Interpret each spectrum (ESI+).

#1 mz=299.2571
299.257:55[C18H35O3+ (precursor)] 281.246:11[C18H33O2+ loss of H2O] 263.237:33[C18H31O+ loss of 2 H2O] 253.252:11[C17H33O+ loss of CH2O2] 245.226:28[C18H29+ loss of 3 H2O] 193.159:9 175.148:21 163.148:12[C12H19+ loss of C6H16O3] 161.133:10[C12H17+ loss of C6H18O3] 151.148:9[C11H19+ loss of C7H16O3] 149.132:24[C11H17+ loss of C7H18O3] 147.117:21[C11H15+ loss of C7H20O3] 137.132:9[C10H17+ loss of C8H18O3] 135.117:25[C10H15+ loss of C8H20O3] 127.112:11[C8H15O+ loss of C10H20O2] 123.117:43[C9H15+ loss of C9H20O3] 121.101:25[C9H13+ loss of C9H22O3] 119.085:22[C9H11+ loss of C9H24O3] 113.096:10[C7H13O+ loss of C11H22O2] 111.117:42[C8H15+ loss of C10H20O3] 109.101:71[C8H13+ loss of C10H22O3] 107.086:8[C8H11+ loss of C10H24O3] 99.080:32[C6H11O+] 97.101:83[C7H13+] 95.086:95[C7H11+] 85.101:26[C6H13+] 83.086:100[C6H11+] 81.070:79[C6H9+]
-> The ion is C18H35O3+. (p = 1.00). tR 326 s.

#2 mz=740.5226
599.503:100[C39H67O4+ loss of C2H8NO4P] 551.502:6[C35H67O4+ loss of C6H8NO4P] 447.349:3 337.273:7[C21H37O3+] 306.278:17[C20H36NO+] 263.236:6[C18H31O+] 175.148:3 164.009:3 163.148:3 161.132:3 149.132:4 147.117:4[C11H15+] 137.132:3 135.116:4[C10H15+] 133.101:5[C10H13+] 123.117:8[C9H15+] 121.101:5[C9H13+] 119.085:4 109.101:13[C8H13+] 107.085:7[C8H11+] 105.070:3 97.101:3 95.085:29[C7H11+] 93.070:11[C7H9+] 91.054:5[C7H7+] 83.086:7[C6H11+] 81.070:33[C6H9+] 79.054:8[C6H7+]
-> Fragments are those of a phosphatidylethanolamine. Mass fits PE 36:4, C41H74NO8P, as [M+H]+. tR 321 s.

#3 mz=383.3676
383.367:100[C28H47+ (precursor)] 315.190:7 287.273:4[C21H35+ loss of C7H12] 273.257:5[C20H33+ loss of C8H14] 243.211:5[C18H27+ loss of C10H20] 229.195:5[C17H25+ loss of C11H22] 215.180:12[C16H23+ loss of C12H24] 203.180:12[C15H23+ loss of C13H24] 189.164:13[C14H21+ loss of C14H26] 175.148:17[C13H19+] 163.148:5[C12H19+] 161.132:39[C12H17+] 149.133:19[C11H17+] 147.117:51[C11H15+] 135.117:36[C10H15+] 133.101:16[C10H13+] 123.117:17[C9H15+] 121.101:15[C9H13+] 119.086:6[C9H11+] 111.117:4[C8H15+] 109.101:27[C8H13+] 107.086:14[C8H11+] 105.070:5[C8H9+] 97.101:17[C7H13+] 95.086:25[C7H11+] 93.070:7[C7H9+] 83.086:14[C6H11+] 81.070:24[C6H9+]
-> The ion is C28H47+. Likely class: Steroids and steroid derivatives. (p = 1.00). tR 314 s.
Chance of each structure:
  Campesterol, CC(C)C(C)CCC(C)C1CCC2C3CC=C4CC(O)CCC4(C)C3CCC12C as [M+H-H2O]+ 0.26
  6alpha-hydroxycampestanol, CC(C)C(C)CCC(C)C1CCC2C3CC(O)C4CC(O)CCC4(C)C3CCC12C as [M+H-2H2O]+ 0.04
  other 0.70

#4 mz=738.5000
738.503:30[C39H74NNaO8P+ (precursor)] 695.462:37[C37H69NaO8P+ loss of C2H5N] 654.452:5[C36H65NO7P+ loss of C3H9NaO] 597.486:62 575.504:26 537.653:5 447.301:4[C25H45NaO3P+] 164.923:5 164.008:100[C2H8NNaO4P+] 154.116:4 121.101:4[C9H13+] 120.966:90 109.101:5[C8H13+] 95.085:5[C7H11+] 81.070:8[C6H9+]
-> C39H74NNaO8P+; most likely C39H74NO8P as [M+Na]+. No structure assigned. Likely class: Glycerophospholipids. (p = 0.97). tR 340 s.

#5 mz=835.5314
575.503:100[C37H67O4+] 313.272:4[C19H37O3+] 263.237:4 239.237:4 147.117:3 133.101:3 123.117:6[C9H15+] 121.101:4[C9H13+] 109.101:14[C8H13+] 107.085:4 97.101:5[C7H13+] 95.085:23[C7H11+] 93.070:5[C7H9+] 85.101:6[C6H13+] 83.086:8[C6H11+] 81.070:27[C6H9+] 79.054:5[C6H7+]
-> C43H80O13P+; most likely C43H79O13P as [M+H]+. No structure assigned. Likely class: Glycerophospholipids. (p = 0.99). tR 323 s.

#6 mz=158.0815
158.081:100[C7H12NO3+ (precursor)] 125.003:13 116.071:3 112.076:14[C6H10NO+ loss of CH2O2] 106.992:8 102.091:21[C5H12NO+ loss of C2O2] 98.096:3 97.008:7 87.044:95[C4H7O2+ loss of C3H5NO] 86.060:31[C4H8NO+ loss of C3H4O2]
-> Best ion formula, uncertain: C7H12NO3+. (p = 0.76). tR 271 s.

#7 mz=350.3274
333.298:9[C19H41O4+ loss of NH3] 305.012:5 294.969:4 190.161:5 151.096:99[C6H15O4+ loss of C13H29N] 146.837:5 133.085:25 89.060:100 85.101:23[C6H13+]
-> C19H44NO4+; most likely C19H40O4 as [M+NH4]+. No structure assigned. Likely class: Organooxygen compounds. (p = 0.93). tR 338 s.
Chance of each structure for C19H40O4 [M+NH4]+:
  2-[2-(2-tridecoxyethoxy)ethoxy]ethanol, CCCCCCCCCCCCCOCCOCCOCCO 0.50
  2-[2-(2-tridecan-2-yloxyethoxy)ethoxy]ethanol, CCCCCCCCCCCC(C)OCCOCCOCCO 0.09
  other 0.41

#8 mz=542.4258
525.398:8[C27H57O9+ loss of NH3] 447.344:2 371.227:10[C16H35O9+ loss of C11H25N] 287.258:2 283.174:2 243.231:4 177.112:18[C8H17O4+] 133.086:67[C6H13O3+] 107.070:2 99.117:3 89.060:100[C4H9O2+] 87.044:3 85.101:16[C6H13+]
-> C27H60NO9+; most likely C27H56O9 as [M+NH4]+. No structure assigned. (p = 0.97). tR 319 s.
Chance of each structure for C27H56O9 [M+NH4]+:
  CCCCCCCCCCCOCCOCCOCCOCCOCCOCCOCCOCCO 0.18
  CCCCCCCCCC(C)OCCOCCOCCOCCOCCOCCOCCOCCO (in silico) 0.10
  CCCCCCCCC(CC)OCCOCCOCCOCCOCCOCCOCCOCCO (in silico) 0.04
  other 0.68

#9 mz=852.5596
575.503:100[C37H67O4+] 263.237:3 239.236:3 135.117:2 133.101:2 123.117:5[C9H15+] 109.101:8[C8H13+] 107.085:3 105.070:2 97.101:4[C7H13+] 95.086:18[C7H11+] 93.070:4[C7H9+] 85.101:6[C6H13+] 83.086:6[C6H11+] 81.070:18[C6H9+] 79.054:3
-> [M+NH4]+ of PI 34:2, C43H79O13P (rule-based lipid annotation). tR 321 s.

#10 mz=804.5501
804.551:33[C44H80NNaO8P+ (precursor)] 745.477:36[C41H71NaO8P+ loss of C3H9N] 621.485:71 599.503:12 465.237:4[C23H39NaO6P+] 146.982:100[C2H5NaO4P+] 133.101:2 123.117:3 121.101:2 109.101:5[C8H13+] 107.085:2 95.085:10[C7H11+] 93.070:4[C7H9+] 86.096:43[C5H12N+] 83.086:2 81.070:14[C6H9+] 79.054:3
-> The ion is C44H80NNaO8P+. Likely class: Glycerophospholipids. (p = 1.00). tR 335 s.

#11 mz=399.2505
399.250:6[C18H40O7P+ (precursor)] 299.161:41[C12H28O6P+ (*OP(=O)(OCCOCCCC)OCCOCCCC)] 199.073:100[C6H16O5P+] 155.106:2 143.010:15[C2H8O5P+] 125.000:5[C2H6O4P+] 101.096:38[C6H13O+ (*CCOCCCC)] 98.984:18[H4O4P+] 83.086:48[C6H11+]
-> [M+H]+ of Tri(butoxyethyl)phosphate (C18H39O7P); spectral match. CCCCOCCOP(=O)(OCCOCCCC)OCCOCCCC. Belongs to Organic phosphoric acids and derivatives. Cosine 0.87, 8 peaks. tR 317 s.

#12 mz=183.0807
183.081:19[C13H11O+ (precursor)] 131.974:4 113.964:11 105.034:100[C7H5O+ benzoyl] 95.049:4[C6H7O+ loss of C7H4]
-> [M+H]+ of C13H10O: Benzophenone, O=C(c1ccccc1)c1ccccc1. Likely class: Benzene and substituted derivatives. (p = 0.94). tR 287 s.
Chance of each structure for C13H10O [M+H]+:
  Benzophenone, O=C(c1ccccc1)c1ccccc1 0.94
  other 0.06

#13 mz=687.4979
615.562:7 575.503:100[C37H67O4+ loss of CH5O4P] 413.906:7 239.238:6[C16H31O+] 202.934:6 169.026:8[C4H10O5P+] 123.117:7[C9H15+] 109.101:14[C8H13+] 96.884:6 95.085:38[C7H11+] 83.085:9[C6H11+] 81.070:34[C6H9+]
-> C38H72O8P+; most likely C38H71O8P as [M+H]+. No structure assigned. (p = 0.96). tR 307 s.
Chance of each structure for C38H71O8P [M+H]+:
  CCCCCC=CCC=CCCCCCCCC(=O)OC(COC(=O)CCCCCCCCCCCCCCC)COP(=O)(O)OC 0.30
  CCCCCC=CCC=CCCCCCCCC(=O)OCC(COP(=O)(O)OC)OC(=O)CCCCCCCCCCCCCCC (in silico) 0.05
  other 0.65

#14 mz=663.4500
663.459:15[C42H64O4P+ (precursor)] 633.683:4 607.391:39[C38H56O4P+ loss of C4H8] 569.849:4 551.328:63[C34H48O4P+ loss of C8H16] 495.265:100[C30H40O4P+ loss of C12H24] 495.194:5 439.204:49[C26H32O4P+] 403.798:4 383.141:33[C22H24O4P+] 327.076:25 155.075:4 124.111:3 120.038:4 108.098:3 89.060:3 76.025:3
-> Putatively Tris(2,4-di-tert-butylphenyl)phosphate (C42H63O4P, [M+H]+): CC(C)(C)c1ccc(OP(=O)(Oc2ccc(C(C)(C)C)cc2C(C)(C)C)Oc2ccc(C(C)(C)C)cc2C(C)(C)C)c(C(C)(C)C)c1. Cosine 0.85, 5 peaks. tR 331 s.

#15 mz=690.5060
575.503:100 313.274:4 263.236:3 184.074:3 162.018:3 155.011:4 147.159:2 111.117:3 109.101:13[C8H13+] 107.085:3 97.102:3 95.085:19[C7H11+] 93.070:5[C7H9+] 85.101:4 83.086:4[C6H11+] 81.070:18[C6H9+]
-> The ion is C37H73NO8P+. Likely class: Glycerophospholipids. (p = 1.00). tR 339 s.

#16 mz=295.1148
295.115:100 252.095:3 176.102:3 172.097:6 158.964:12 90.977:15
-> No confident match or formula. tR 263 s.

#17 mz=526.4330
509.405:6[C27H57O8+ loss of NH3] 372.039:4 327.201:21[C14H31O8+ loss of C13H29N] 177.112:24 133.897:4 133.086:71 97.101:5[C7H13+] 89.060:100 85.101:8[C6H13+]
-> C27H60NO8+; most likely C27H56O8 as [M+NH4]+. No structure assigned. Likely class: Organooxygen compounds. (p = 0.98). tR 336 s.
Chance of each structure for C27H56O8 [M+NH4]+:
  CCCCCCCCCCCCCOCCOCCOCCOCCOCCOCCOCCO 0.19
  CCCCCCCCCCCC(C)OCCOCCOCCOCCOCCOCCOCCO (in silico) 0.10
  other 0.71

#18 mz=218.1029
179.168:3 176.972:3 172.097:18[C8H14NO3+ loss of CH2O2] 158.081:100[C7H12NO3+ loss of C2H4O2] 116.070:3 109.132:3 101.060:3 93.010:3 87.044:80[C4H7O2+ loss of C5H9NO3] 86.060:22[C4H8NO+ loss of C5H8O4]
-> C9H16NO5+; most likely C9H15NO5 as [M+H]+. No structure assigned. Likely class: Carboxylic acids and derivatives. (p = 0.96). tR 288 s.

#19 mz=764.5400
575.504:100[C37H67O4+ loss of C3H12NO6P] 337.274:2 313.274:3 239.237:2 123.117:5[C9H15+] 121.101:3 120.966:2 109.101:12[C8H13+] 107.085:2 97.101:5[C7H13+] 95.085:22[C7H11+] 93.070:3 85.101:6[C6H13+] 83.086:5[C6H11+] 81.070:19[C6H9+] 79.055:3
-> PG 34:2, C40H75O10P, [M+NH4]+; phosphatidylglycerol (or its isomer BMP) by its class-specific fragments. tR 320 s.

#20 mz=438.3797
421.351:16[C23H49O6+ loss of NH3] 408.848:4 387.883:4 239.149:44[C10H23O6+ loss of C13H29N] 177.112:6 166.081:3 151.096:5[C6H15O4+] 133.086:72 89.060:100 85.101:21[C6H13+] 83.085:3
-> C23H52NO6+; most likely C23H48O6 as [M+NH4]+. No structure assigned. Likely class: Organooxygen compounds. (p = 0.97). tR 337 s.
Chance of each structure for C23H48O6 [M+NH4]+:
  2-[2-[2-[2-(2-tridecoxyethoxy)ethoxy]ethoxy]ethoxy]ethanol, CCCCCCCCCCCCCOCCOCCOCCOCCOCCO 0.30
  other 0.70

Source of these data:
Instrument: Q-Exactive
Run type: blank
Title: Corn Time Laps II
